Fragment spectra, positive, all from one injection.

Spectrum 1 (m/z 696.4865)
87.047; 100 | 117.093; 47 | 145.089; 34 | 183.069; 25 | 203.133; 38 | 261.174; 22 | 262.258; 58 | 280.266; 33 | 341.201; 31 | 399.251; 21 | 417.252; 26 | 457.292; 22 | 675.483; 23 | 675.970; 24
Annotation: No annotation. Retention 9.4 min.

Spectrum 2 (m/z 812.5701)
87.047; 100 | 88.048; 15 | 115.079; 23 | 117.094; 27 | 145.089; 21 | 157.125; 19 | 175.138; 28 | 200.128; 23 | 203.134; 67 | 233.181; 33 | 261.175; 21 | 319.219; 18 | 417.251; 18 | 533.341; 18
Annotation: Not annotated. Retention 9.9 min.

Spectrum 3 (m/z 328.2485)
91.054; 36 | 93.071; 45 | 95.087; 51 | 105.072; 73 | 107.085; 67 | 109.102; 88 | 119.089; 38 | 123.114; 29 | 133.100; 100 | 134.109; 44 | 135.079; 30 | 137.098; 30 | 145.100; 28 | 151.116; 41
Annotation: Composition C18H34NO4+; not identified further. (p = 1.00). Retention 6.6 min.
Peaks:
- 91.054 C7H7+
- 93.071 C7H9+
- 95.087 C7H11+
- 105.072 C8H9+
- 107.085 C8H11+
- 109.102 C8H13+
- 133.100 C10H13+
- 135.079 C9H11O+
- 137.098 C9H13O+
- 145.100 C11H13+

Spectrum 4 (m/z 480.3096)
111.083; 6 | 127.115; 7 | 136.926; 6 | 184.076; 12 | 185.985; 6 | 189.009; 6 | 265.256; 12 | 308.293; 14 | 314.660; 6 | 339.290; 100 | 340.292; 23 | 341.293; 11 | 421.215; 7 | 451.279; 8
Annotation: Composition C23H47NO7P+; not identified further. (p = 0.98). Retention 6.7 min.
Peaks:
- 184.076 C12H10NO+
- 308.293 C20H38NO+
- 339.290 C21H39O3+
- 451.279 C22H44O7P+

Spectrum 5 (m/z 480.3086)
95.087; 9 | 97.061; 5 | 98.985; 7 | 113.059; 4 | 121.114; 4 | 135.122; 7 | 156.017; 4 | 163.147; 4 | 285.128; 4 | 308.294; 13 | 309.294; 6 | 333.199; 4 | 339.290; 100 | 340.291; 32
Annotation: lysophosphatidylethanolamine; LPE 18:1; C23H46NO7P; [M+H]+. Retention 6.7 min.
Peaks:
- 95.087 C7H11+
- 98.985 H4O4P+
- 163.147 C12H19+
- 308.294 C20H38NO+
- 339.290 C21H39O3+

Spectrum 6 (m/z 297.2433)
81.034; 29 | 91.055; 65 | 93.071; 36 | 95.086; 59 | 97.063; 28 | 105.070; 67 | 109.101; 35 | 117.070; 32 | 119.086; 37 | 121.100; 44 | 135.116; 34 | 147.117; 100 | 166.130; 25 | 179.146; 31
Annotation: Composition C18H33O3+; not identified further. (p = 1.00). Retention 7.0 min.
Peaks:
- 81.034 C5H5O+
- 91.055 C7H7+
- 93.071 C7H9+
- 95.086 C7H11+
- 105.070 C8H9+
- 109.101 C8H13+
- 117.070 C9H9+
- 119.086 C9H11+
- 121.100 C9H13+
- 135.116 C10H15+
- 147.117 C11H15+

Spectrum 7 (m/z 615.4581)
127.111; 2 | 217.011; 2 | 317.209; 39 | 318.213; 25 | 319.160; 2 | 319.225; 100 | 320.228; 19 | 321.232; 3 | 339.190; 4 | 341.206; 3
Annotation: Composition C36H64NaO6+; not identified further. (p = 0.90). Retention 7.0 min.

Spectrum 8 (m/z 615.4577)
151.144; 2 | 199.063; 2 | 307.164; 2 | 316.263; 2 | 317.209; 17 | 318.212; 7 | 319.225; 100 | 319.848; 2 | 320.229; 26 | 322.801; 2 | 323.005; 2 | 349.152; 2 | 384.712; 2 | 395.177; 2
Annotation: Composition C36H64NaO6+; not identified further. (p = 0.90). Retention 7.2 min.

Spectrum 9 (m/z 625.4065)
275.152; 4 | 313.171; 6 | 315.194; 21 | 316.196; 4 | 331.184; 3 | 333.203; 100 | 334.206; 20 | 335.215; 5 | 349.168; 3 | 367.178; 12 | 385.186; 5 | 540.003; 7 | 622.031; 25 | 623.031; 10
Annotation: Unknown. Retention 6.5 min.

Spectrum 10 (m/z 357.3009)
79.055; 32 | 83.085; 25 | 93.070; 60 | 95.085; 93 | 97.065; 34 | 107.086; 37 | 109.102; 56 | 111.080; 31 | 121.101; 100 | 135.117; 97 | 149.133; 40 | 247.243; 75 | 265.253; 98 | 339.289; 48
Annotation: C21H40O4, [M+H]+: MG 18:1 or an isomer (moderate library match). The chain is known only by its carbons and double bonds. Retention 8.1 min.
Peaks:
- 79.055 C6H7+
- 83.085 C6H11+
- 93.070 C7H9+
- 95.085 C7H11+
- 97.065 C6H9O+
- 107.086 C8H11+
- 109.102 C8H13+
- 111.080 C7H11O+
- 121.101 C9H13+
- 135.117 C10H15+
- 149.133 C11H17+
- 247.243 C18H31+
- 265.253 C18H33O+
- 339.289 C21H39O3+

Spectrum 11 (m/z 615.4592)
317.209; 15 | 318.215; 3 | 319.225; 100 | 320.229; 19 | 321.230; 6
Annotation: Composition C36H64NaO6+; not identified further. (p = 0.90). Retention 7.1 min.

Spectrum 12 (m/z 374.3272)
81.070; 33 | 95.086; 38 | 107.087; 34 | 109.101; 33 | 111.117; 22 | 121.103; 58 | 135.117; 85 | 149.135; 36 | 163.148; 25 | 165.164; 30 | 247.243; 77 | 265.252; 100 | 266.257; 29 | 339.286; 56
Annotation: C21H40O4, [M+NH4]+: MG 18:1 or an isomer (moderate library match). Retention 8.2 min.
Peaks:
- 81.070 C6H9+
- 95.086 C7H11+
- 107.087 C8H11+
- 109.101 C8H13+
- 111.117 C8H15+
- 121.103 C9H13+
- 135.117 C10H15+
- 163.148 C12H19+
- 165.164 C12H21+
- 247.243 C18H31+
- 265.252 C18H33O+
- 339.286 C21H39O3+

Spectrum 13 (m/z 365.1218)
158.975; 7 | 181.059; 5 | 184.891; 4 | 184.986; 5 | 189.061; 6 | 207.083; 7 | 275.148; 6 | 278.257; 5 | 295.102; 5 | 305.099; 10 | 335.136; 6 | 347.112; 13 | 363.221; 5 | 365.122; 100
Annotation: Formula only (level 4): ion C19H20ClF2N2O+; adduct uncertain. Retention 12.5 min.
Peaks:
- 158.975 C5HClFN2O+
- 347.112 C19H18ClF2N2+
- 365.122 C19H20ClF2N2O+ precursor

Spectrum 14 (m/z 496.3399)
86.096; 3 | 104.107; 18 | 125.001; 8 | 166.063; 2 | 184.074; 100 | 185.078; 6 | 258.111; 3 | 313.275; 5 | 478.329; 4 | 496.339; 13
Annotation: Fragments are those of a lysophosphatidylcholine. Mass fits LPC 16:0, C24H50NO7P, as [M+H]+. Retention 6.5 min.
Peaks:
- 104.107 C5H14NO+
- 125.001 C2H6O4P+
- 313.275 C19H37O3+
- 496.339 C24H51NO7P+ precursor

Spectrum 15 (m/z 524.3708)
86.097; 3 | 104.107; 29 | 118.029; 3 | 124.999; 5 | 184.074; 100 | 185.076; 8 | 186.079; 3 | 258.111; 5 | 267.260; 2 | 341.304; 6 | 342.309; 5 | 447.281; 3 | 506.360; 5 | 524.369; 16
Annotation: Lipid: LPC 18:0 (C26H54NO7P, [M+H]+). Retention 7.2 min.
Peaks:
- 104.107 C5H14NO+
- 124.999 C2H6O4P+
- 341.304 C21H41O3+
- 506.360 C26H53NO6P+
- 524.369 C26H55NO7P+ precursor

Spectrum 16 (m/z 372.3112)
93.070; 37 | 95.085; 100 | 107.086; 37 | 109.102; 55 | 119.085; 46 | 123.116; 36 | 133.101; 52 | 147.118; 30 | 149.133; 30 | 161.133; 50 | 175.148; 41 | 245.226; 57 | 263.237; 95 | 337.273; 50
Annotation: [M+NH4]+ of C21H38O4. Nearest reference: MG 18:2; the fit is partial. Retention 7.7 min.
Peaks:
- 93.070 C7H9+
- 95.085 C7H11+
- 107.086 C8H11+
- 109.102 C8H13+
- 119.085 C9H11+
- 123.116 C9H15+
- 133.101 C10H13+
- 147.118 C11H15+
- 149.133 C11H17+
- 161.133 C12H17+
- 175.148 C13H19+
- 245.226 C18H29+
- 263.237 C18H31O+
- 337.273 C21H37O3+

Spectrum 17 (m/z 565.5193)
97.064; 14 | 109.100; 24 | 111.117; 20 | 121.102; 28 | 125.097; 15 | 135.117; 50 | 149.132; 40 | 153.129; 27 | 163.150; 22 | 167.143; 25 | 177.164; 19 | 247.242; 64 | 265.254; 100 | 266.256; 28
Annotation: Composition C36H69O4+; not identified further. (p = 1.00). Retention 8.5 min.
Peaks:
- 97.064 C6H9O+
- 109.100 C8H13+
- 111.117 C8H15+
- 121.102 C9H13+
- 125.097 C8H13O+
- 135.117 C10H15+
- 149.132 C11H17+
- 167.143 C11H19O+
- 177.164 C13H21+
- 247.242 C18H31+
- 265.254 C18H33O+

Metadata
Organism: Homo sapiens
Mass spectrometer: maXis
Material: breast milk
Extract: 80% methanol
Method: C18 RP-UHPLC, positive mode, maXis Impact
Project: Breast Milk metabolomics - Solvent Screen - take 2
Keywords: human samples, breast milk
Accession: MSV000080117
